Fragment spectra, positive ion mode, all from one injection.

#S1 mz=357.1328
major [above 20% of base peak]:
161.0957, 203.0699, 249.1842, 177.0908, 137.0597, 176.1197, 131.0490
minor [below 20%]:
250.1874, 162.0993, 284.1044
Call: Composition C20H21O6+; not identified further. RT = 4.6 min.
Structure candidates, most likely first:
- Pluviatilol, COc1cc(C2OCC3C(c4ccc5c(c4)OCO5)OCC23)ccc1O as [M+H]+ (0.08)
- 6-hydroxypinoresinol, COc1cc(C2OCC3C2COC3(O)c2ccc(O)c(OC)c2)ccc1O as [M+H-H2O]+ (0.04)
- Balanophonin, COc1cc(C2Oc3c(OC)cc(C=CC=O)cc3C2CO)ccc1O as [M+H]+ (0.04)
- not listed (0.84)

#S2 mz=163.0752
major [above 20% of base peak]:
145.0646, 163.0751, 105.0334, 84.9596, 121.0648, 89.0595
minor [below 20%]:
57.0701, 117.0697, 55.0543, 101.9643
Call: Composition C10H11O2+; not identified further. May be an in-source fragment. RT = 4.4 min

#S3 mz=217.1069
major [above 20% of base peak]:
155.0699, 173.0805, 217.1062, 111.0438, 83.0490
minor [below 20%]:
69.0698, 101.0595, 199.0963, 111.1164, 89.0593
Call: Composition C10H17O5+; not identified further. RT = 4.5 min

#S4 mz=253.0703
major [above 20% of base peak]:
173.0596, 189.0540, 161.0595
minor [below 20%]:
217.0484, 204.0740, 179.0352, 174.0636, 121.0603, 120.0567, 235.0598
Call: C12H13O6+; most likely C12H12O6 as [M+H]+. No structure assigned. RT = 4.6 min

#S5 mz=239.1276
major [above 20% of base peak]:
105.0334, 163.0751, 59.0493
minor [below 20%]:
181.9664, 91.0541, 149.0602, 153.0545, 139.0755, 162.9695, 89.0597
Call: C13H19O4+; most likely C13H18O4 as [M+H]+. No structure assigned. RT = 4.8 min.
Structure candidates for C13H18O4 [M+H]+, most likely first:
- 2-[2-(2-methoxyethoxy)ethoxy]-1-phenylethanone, COCCOCCOCC(=O)c1ccccc1 (0.14)
- 1-(2-hydroxypropoxy)propan-2-yl benzoate, CC(O)COCC(C)OC(=O)c1ccccc1 (0.09)
- not listed (0.77)

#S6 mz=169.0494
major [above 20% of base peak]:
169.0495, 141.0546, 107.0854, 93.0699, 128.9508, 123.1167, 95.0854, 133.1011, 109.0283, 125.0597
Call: C8H9O4+; most likely C8H8O4 as [M+H]+. No structure assigned. RT = 4.3 min.
Structure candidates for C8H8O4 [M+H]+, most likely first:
- 2,6-Dimethoxyquinone, COC1=CC(=O)C=C(OC)C1=O (0.16)
- 2,5-Dimethoxy-1,4-benzoquinone, COC1=CC(=O)C(OC)=CC1=O (0.10)
- 4,5-dimethoxycyclohexa-3,5-diene-1,2-dione, COC1=CC(=O)C(=O)C=C1OC (0.04)
- 3,5-dimethoxycyclohexa-3,5-diene-1,2-dione, COC1=CC(=O)C(=O)C(OC)=C1 (0.04)
- not listed (0.66)

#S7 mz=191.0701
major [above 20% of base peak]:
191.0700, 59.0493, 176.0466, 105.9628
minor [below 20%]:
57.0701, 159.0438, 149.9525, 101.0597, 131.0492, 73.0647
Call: Composition C11H11O3+; not identified further. RT = 4.9 min

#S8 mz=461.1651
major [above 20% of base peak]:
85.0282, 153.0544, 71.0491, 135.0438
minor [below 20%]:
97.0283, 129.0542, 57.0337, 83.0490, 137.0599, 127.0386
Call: Level 3: related to the [M+H]+ ion of Verbasoside, CC1OC(OC2C(O)C(CO)OC(OCCc3ccc(O)c(O)c3)C2O)C(O)C(O)C1O, with -H2 (-2.0157 Da). Likely C20H28O12, observed as [M+H]+. The scaffold is a hypothesis. RT = 4.5 min

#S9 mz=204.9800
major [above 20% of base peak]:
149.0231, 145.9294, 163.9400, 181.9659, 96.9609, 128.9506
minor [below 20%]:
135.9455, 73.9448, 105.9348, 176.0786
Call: Not annotated. RT = 4.8 min

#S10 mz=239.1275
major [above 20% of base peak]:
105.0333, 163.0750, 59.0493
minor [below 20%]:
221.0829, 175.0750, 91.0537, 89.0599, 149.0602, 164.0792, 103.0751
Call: C13H19O4+; most likely C13H18O4 as [M+H]+. No structure assigned. RT = 4.4 min.
Structure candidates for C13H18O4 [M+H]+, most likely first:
- 2-[2-(2-methoxyethoxy)ethoxy]-1-phenylethanone, COCCOCCOCC(=O)c1ccccc1 (0.14)
- 1-(2-hydroxypropoxy)propan-2-yl benzoate, CC(O)COCC(C)OC(=O)c1ccccc1 (0.09)
- not listed (0.77)

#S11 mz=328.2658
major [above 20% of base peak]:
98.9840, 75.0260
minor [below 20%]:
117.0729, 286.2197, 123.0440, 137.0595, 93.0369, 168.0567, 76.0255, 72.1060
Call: Unknown. RT = 4.4 min

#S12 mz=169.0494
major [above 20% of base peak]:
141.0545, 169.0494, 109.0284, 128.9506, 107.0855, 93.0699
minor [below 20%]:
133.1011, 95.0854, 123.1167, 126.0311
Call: C8H9O4+; most likely C8H8O4 as [M+H]+. No structure assigned. RT = 4.7 min.
Structure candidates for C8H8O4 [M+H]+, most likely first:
- 2,6-Dimethoxyquinone, COC1=CC(=O)C=C(OC)C1=O (0.16)
- 2,5-Dimethoxy-1,4-benzoquinone, COC1=CC(=O)C(OC)=CC1=O (0.10)
- 4,5-dimethoxycyclohexa-3,5-diene-1,2-dione, COC1=CC(=O)C(=O)C=C1OC (0.04)
- 3,5-dimethoxycyclohexa-3,5-diene-1,2-dione, COC1=CC(=O)C(=O)C(OC)=C1 (0.04)
- not listed (0.66)

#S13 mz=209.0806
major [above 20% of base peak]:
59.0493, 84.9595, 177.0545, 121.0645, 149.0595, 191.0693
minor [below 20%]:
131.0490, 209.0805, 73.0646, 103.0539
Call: Composition C11H13O4+; not identified further. May be an in-source fragment. RT = 4.2 min

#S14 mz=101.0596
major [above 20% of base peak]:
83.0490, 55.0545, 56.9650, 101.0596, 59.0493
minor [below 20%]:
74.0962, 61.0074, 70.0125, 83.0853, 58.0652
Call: C5H9O2+; most likely C5H8O2 as [M+H]+. No structure assigned. RT = 4.2 min.
Structure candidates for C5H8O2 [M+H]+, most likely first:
- Acetylacetone, CC(=O)CC(C)=O (0.13)
- 4-Oxopentanal, CC(=O)CCC=O (0.11)
- Glutaraldehyde, O=CCCCC=O (0.07)
- 5-valerolactone, O=C1CCCCO1 (0.06)
- not listed (0.63)

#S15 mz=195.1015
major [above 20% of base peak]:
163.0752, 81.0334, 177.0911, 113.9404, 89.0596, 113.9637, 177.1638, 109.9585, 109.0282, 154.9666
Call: C11H15O3+; most likely C11H14O3 as [M+H]+. No structure assigned. RT = 4.7 min

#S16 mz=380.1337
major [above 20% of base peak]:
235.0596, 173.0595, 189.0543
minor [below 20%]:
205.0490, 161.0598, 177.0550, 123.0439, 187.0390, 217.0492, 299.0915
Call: C18H22NO8+; most likely C18H18O8 as [M+NH4]+. No structure assigned. RT = 4.7 min

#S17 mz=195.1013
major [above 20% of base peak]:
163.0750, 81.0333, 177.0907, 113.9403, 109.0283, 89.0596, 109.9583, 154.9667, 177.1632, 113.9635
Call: C11H15O3+; most likely C11H14O3 as [M+H]+. No structure assigned. RT = 4.5 min

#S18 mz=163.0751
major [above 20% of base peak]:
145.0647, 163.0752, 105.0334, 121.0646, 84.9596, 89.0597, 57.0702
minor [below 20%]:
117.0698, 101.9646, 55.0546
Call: Composition C10H11O2+; not identified further. RT = 4.9 min

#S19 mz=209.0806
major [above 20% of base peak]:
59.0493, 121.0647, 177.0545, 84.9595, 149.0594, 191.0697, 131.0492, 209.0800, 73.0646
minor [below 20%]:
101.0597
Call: Composition C11H13O4+; not identified further. RT = 4.6 min

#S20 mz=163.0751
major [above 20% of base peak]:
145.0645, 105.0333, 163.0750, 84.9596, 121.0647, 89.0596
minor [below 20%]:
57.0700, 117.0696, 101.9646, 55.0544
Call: Composition C10H11O2+; not identified further. May be an in-source fragment. RT = 4.2 min

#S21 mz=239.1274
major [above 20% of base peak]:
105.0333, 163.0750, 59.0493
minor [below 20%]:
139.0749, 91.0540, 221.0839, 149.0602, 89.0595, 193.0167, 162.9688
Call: C13H19O4+; most likely C13H18O4 as [M+H]+. No structure assigned. RT = 4.6 min.
Structure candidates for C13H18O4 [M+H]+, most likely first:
- 2-[2-(2-methoxyethoxy)ethoxy]-1-phenylethanone, COCCOCCOCC(=O)c1ccccc1 (0.14)
- 1-(2-hydroxypropoxy)propan-2-yl benzoate, CC(O)COCC(C)OC(=O)c1ccccc1 (0.09)
- not listed (0.77)

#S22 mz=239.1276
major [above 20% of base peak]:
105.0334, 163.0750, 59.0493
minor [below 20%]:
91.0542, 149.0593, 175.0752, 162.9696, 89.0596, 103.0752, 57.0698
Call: C13H19O4+; most likely C13H18O4 as [M+H]+. No structure assigned. RT = 4.2 min.
Structure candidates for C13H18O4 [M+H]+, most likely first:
- 2-[2-(2-methoxyethoxy)ethoxy]-1-phenylethanone, COCCOCCOCC(=O)c1ccccc1 (0.14)
- 1-(2-hydroxypropoxy)propan-2-yl benzoate, CC(O)COCC(C)OC(=O)c1ccccc1 (0.09)
- not listed (0.77)

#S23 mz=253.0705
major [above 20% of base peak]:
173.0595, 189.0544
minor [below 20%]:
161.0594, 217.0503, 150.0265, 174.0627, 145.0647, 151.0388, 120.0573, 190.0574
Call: C12H13O6+; most likely C12H12O6 as [M+H]+. No structure assigned. RT = 4.2 min

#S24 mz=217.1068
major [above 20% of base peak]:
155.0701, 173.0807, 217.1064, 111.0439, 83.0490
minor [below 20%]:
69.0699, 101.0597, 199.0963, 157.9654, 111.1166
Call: Composition C10H17O5+; not identified further. RT = 4.6 min

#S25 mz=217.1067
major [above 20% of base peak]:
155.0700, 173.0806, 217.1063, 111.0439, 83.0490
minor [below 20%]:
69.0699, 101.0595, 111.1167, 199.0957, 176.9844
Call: Composition C10H17O5+; not identified further. RT = 4.3 min

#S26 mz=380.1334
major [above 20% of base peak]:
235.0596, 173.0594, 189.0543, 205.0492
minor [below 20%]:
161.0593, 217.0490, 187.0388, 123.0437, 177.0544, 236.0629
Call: C18H22NO8+; most likely C18H18O8 as [M+NH4]+. No structure assigned. RT = 4.5 min

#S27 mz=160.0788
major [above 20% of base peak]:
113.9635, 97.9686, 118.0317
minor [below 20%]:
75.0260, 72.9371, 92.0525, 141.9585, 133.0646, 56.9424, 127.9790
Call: Unknown. RT = 4.4 min

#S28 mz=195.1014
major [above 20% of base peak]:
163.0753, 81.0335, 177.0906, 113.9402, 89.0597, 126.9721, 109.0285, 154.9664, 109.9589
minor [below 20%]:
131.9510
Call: C11H15O3+; most likely C11H14O3 as [M+H]+. No structure assigned. RT = 4.9 min

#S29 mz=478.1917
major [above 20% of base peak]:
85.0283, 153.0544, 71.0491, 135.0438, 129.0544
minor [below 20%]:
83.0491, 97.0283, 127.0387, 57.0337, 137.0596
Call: C20H32NO12+; most likely C20H28O12 as [M+NH4]+. No structure assigned. RT = 4.5 min

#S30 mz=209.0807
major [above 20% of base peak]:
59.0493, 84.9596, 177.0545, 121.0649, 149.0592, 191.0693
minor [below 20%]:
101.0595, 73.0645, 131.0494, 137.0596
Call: Composition C11H13O4+; not identified further. RT = 4.4 min.
Structure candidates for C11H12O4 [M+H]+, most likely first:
- Sinapaldehyde, COc1cc(C=CC=O)cc(OC)c1O (0.19)
- Methyl ferulate, COC(=O)C=Cc1ccc(O)c(OC)c1 (0.06)
- not listed (0.75)

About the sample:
The study covers: Bacteria, Fungi
MS platform: Q Exactive Plus
Run details: material: wood shavings extract; method: reverse phase LC-MS/MS, Q Exactive Plus; extract: 50% methanol soak
Dataset: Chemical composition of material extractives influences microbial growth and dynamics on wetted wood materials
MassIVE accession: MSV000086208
